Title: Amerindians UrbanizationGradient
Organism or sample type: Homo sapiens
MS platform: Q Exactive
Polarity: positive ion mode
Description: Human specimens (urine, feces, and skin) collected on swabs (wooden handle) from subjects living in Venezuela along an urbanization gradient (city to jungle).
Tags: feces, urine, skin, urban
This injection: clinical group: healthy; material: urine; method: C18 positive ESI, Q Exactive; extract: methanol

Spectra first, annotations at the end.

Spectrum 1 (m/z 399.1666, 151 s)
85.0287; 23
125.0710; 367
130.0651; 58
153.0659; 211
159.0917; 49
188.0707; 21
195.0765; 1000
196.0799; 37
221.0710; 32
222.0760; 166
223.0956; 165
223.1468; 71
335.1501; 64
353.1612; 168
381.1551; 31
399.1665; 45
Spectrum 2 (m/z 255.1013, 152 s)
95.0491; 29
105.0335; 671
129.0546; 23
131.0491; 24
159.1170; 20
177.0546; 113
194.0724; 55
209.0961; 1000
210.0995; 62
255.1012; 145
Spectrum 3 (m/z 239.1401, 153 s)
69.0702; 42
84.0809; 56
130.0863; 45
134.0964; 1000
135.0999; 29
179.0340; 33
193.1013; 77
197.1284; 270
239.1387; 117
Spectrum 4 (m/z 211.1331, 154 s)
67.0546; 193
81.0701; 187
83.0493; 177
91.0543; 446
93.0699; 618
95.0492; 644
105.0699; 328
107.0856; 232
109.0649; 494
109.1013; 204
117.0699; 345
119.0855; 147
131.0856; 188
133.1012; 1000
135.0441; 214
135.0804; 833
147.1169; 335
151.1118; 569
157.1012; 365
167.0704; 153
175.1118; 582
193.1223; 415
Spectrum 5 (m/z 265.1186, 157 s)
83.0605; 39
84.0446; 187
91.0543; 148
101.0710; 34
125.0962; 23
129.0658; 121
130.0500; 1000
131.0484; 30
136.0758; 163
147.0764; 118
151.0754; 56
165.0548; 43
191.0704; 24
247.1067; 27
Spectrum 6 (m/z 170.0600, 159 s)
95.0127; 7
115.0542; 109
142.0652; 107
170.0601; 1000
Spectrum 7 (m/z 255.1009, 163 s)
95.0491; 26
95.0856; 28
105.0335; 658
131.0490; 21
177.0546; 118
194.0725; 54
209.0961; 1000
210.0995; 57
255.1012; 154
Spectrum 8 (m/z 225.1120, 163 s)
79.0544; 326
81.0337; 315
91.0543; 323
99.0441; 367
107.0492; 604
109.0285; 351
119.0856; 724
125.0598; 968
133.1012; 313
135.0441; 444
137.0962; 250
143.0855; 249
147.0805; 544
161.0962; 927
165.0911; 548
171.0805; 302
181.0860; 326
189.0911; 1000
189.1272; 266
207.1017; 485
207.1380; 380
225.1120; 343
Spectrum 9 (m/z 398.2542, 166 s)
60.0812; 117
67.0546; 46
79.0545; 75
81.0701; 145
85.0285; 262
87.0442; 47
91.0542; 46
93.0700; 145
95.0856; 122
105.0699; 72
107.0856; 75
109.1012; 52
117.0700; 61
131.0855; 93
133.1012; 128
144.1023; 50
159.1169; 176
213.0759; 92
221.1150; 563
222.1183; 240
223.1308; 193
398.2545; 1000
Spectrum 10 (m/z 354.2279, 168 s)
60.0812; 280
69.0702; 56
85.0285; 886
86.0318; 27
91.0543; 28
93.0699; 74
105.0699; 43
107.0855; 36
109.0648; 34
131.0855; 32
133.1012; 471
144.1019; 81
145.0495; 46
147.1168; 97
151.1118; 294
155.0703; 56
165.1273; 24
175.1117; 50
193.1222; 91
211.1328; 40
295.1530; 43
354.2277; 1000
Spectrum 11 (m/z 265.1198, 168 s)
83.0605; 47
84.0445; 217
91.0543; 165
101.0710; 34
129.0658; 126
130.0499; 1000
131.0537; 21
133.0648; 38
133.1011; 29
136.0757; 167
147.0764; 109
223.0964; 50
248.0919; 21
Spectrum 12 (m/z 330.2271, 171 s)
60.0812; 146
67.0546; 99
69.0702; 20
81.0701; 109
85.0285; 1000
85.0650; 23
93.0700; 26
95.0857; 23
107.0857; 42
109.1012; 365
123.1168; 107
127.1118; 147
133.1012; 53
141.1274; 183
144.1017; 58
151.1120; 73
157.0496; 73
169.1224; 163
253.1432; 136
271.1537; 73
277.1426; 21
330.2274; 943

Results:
1 (399.1666): Likely formula C20H22N4O5 ([M+H]+, ion C20H23N4O5+).
Peak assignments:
125.0710: C6H9N2O+
130.0651: C9H8N+
153.0659: C7H9N2O2+
159.0917: C10H11N2+
195.0765: C9H11N2O3+
222.0760: C11H12NO4+
335.1501: C19H19N4O2+ (CH2O2 + H2O lost)
353.1612: C19H21N4O3+ (CH2O2 lost)
399.1665: precursor
Candidates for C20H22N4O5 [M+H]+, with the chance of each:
O=C(CC1NC(=O)C2CCCN2C1=O)NC(Cc1c[nH]c2ccccc12)C(=O)O (in silico) 21%
something else 79%
2 (255.1013): [M+H]+ of Ketoprofen (C16H14O3); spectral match. CC(C(=O)O)c1cccc(C(=O)c2ccccc2)c1.
Peak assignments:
95.0491: C6H7O+
105.0335: C7H5O+ benzoyl
131.0491: C9H7O+
177.0546: C10H9O3+ (piece *C(=O)c1cccc(C(C)C(=O)O)c1)
209.0961: C15H13O+ (CH2O2 lost)
255.1012: precursor
3 (239.1401): Likely formula C12H18N2O3 ([M+H]+, ion C12H19N2O3+).
Peak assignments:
69.0702: C5H9+
84.0809: C5H10N+
130.0863: C6H12NO2+
134.0964: C9H12N+
197.1284: C10H17N2O2+ (C2H2O lost)
239.1387: precursor
Candidates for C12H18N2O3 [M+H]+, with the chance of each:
CC(=O)NC(CCCCn1cccc1)C(=O)O (in silico) 13%
CC(=O)c1cccn1CCCCC(N)C(=O)O (in silico) 6%
something else 81%
4 (211.1331): Likely formula C12H18O3 ([M+H]+, ion C12H19O3+).
Peak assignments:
67.0546: C5H7+
81.0701: C6H9+
83.0493: C5H7O+
91.0543: C7H7+
93.0699: C7H9+
95.0492: C6H7O+
105.0699: C8H9+
107.0856: C8H11+
109.0649: C7H9O+
109.1013: C8H13+
117.0699: C9H9+ (C3H10O3 lost)
119.0855: C9H11+ (C3H8O3 lost)
131.0856: C10H11+ (C2H8O3 lost)
133.1012: C10H13+ (C2H6O3 lost)
135.0804: C9H11O+ (C3H8O2 lost)
147.1169: C11H15+ (CH2O2 + H2O lost)
151.1118: C10H15O+ (C2H4O2 lost)
157.1012: C12H13+ (3 H2O lost)
167.0704: C9H11O3+ (C3H8 lost)
175.1118: C12H15O+ (2 H2O lost)
193.1223: C12H17O2+ (H2O lost)
5 (265.1186): Phenylacetylglutamine, C13H16N2O4, [M+H]+, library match (level 2). SMILES NC(=O)CCC(NC(=O)Cc1ccccc1)C(=O)O.
Peak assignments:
83.0605: C4H7N2+
84.0446: C4H6NO+
91.0543: C7H7+ benzyl/tropylium
101.0710: C4H9N2O+
129.0658: C5H9N2O2+
130.0500: C5H8NO3+ (piece *C(CCC(N)=O)C(=O)O)
131.0484: C9H7O+
136.0758: C8H10NO+ (piece *NC(=O)Cc1ccccc1)
147.0764: C5H11N2O3+ (piece *NC(CCC(N)=O)C(=O)O)
247.1067: C13H15N2O3+ (H2O lost)
6 (170.0600): Composition C11H8NO+; not identified further.
Peak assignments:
115.0542: C9H7+ (C2HNO lost)
142.0652: C10H8N+ (CO lost)
170.0601: precursor
Candidates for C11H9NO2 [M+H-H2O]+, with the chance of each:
3-amino-2-naphthoic acid, Nc1cc2ccccc2cc1C(=O)O 26%
something else 74%
7 (255.1009): C16H14O3, seen as [M+H]+. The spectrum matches Ketoprofen, CC(C(=O)O)c1cccc(C(=O)c2ccccc2)c1 (MSI level 2).
Peak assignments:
105.0335: C7H5O+ benzoyl
131.0490: C9H7O+
177.0546: C10H9O3+ (piece *C(=O)c1cccc(C(C)C(=O)O)c1)
209.0961: C15H13O+ (CH2O2 lost)
255.1012: precursor
8 (225.1120): Composition C12H17O4+; not identified further.
Peak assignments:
79.0544: C6H7+
81.0337: C5H5O+
91.0543: C7H7+
99.0441: C5H7O2+
107.0492: C7H7O+
109.0285: C6H5O2+
119.0856: C9H11+
125.0598: C7H9O2+
133.1012: C10H13+ (C2H4O4 lost)
135.0441: C8H7O2+ (C4H10O2 lost)
137.0962: C9H13O+ (C3H4O3 lost)
143.0855: C11H11+ (CH6O4 lost)
147.0805: C10H11O+ (C2H6O3 lost)
161.0962: C11H13O+ (CH2O2 + H2O lost)
165.0911: C10H13O2+ (C2H4O2 lost)
171.0805: C12H11O+ (3 H2O lost)
181.0860: C10H13O3+ (C2H4O lost)
189.0911: C12H13O2+ (2 H2O lost)
207.1017: C12H15O3+ (H2O lost)
225.1120: precursor
9 (398.2542): Level 3: CAR 14:3;O2 | C21H35NO6 | [M+H]+. The places of the oxygens and of any double bond are not determined.
Peak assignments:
60.0812: C3H10N+
67.0546: C5H7+
79.0545: C6H7+
81.0701: C6H9+
85.0285: C4H5O2+
87.0442: C4H7O2+
91.0542: C7H7+
93.0700: C7H9+
95.0856: C7H11+
105.0699: C8H9+
107.0856: C8H11+
109.1012: C8H13+
117.0700: C9H9+
131.0855: C10H11+
133.1012: C10H13+
144.1023: C7H14NO2+
159.1169: C12H15+
213.0759: C10H13O5+
398.2545: precursor
10 (354.2279): Level 3: CAR 12:3;O | C19H31NO5 | [M+H]+.
Peak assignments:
60.0812: C3H10N+
69.0702: C5H9+
85.0285: C4H5O2+
93.0699: C7H9+
105.0699: C8H9+
107.0855: C8H11+
133.1012: C10H13+
144.1019: C7H14NO2+
145.0495: C6H9O4+
147.1168: C11H15+
151.1118: C10H15O+
155.0703: C8H11O3+
175.1117: C12H15O+
193.1222: C12H17O2+
211.1328: C12H19O3+
295.1530: C16H23O5+ (C3H9N lost)
354.2277: precursor
11 (265.1198): C13H16N2O4, seen as [M+H]+. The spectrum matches Phenylacetylglutamine, NC(=O)CCC(NC(=O)Cc1ccccc1)C(=O)O (MSI level 2).
Peak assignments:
83.0605: C4H7N2+
84.0445: C4H6NO+
91.0543: C7H7+ benzyl/tropylium
101.0710: C4H9N2O+
129.0658: C5H9N2O2+
130.0499: C5H8NO3+ (piece *C(CCC(N)=O)C(=O)O)
136.0757: C8H10NO+ (piece *NC(=O)Cc1ccccc1)
147.0764: C5H11N2O3+ (piece *NC(CCC(N)=O)C(=O)O)
248.0919: C13H14NO4+ (NH3 lost)
12 (330.2271): Level 3: CAR 10:1;O | C17H31NO5 | [M+H]+.
Peak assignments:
60.0812: C3H10N+
67.0546: C5H7+
81.0701: C6H9+
85.0285: C4H5O2+
107.0857: C8H11+
109.1012: C8H13+
123.1168: C9H15+
127.1118: C8H15O+
133.1012: C10H13+
141.1274: C9H17O+
144.1017: C7H14NO2+
151.1120: C10H15O+
157.0496: C7H9O4+
169.1224: C10H17O2+
253.1432: C14H21O4+ (C3H11NO lost)
271.1537: C14H23O5+ (C3H9N lost)
330.2274: precursor
